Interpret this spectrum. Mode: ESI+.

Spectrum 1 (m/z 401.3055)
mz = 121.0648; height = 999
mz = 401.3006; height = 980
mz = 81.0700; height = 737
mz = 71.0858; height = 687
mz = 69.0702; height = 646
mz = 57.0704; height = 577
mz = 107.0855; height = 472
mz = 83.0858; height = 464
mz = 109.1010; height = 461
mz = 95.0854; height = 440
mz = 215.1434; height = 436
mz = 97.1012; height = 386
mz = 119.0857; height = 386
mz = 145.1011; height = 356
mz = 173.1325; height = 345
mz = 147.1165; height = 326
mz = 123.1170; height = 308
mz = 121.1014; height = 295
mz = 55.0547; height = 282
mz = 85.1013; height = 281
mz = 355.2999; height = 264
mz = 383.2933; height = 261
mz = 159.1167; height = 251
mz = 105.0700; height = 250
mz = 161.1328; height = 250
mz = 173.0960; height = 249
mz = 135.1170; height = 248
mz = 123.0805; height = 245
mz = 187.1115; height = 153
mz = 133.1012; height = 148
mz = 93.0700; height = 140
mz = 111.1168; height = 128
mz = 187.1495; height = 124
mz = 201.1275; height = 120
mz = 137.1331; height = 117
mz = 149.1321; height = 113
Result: No confident match or formula. Retention 471 s.

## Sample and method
Acquired on: Q Exactive
Method: C18 RP-UHPLC Q Exactive positive
Run type: blank
Dataset: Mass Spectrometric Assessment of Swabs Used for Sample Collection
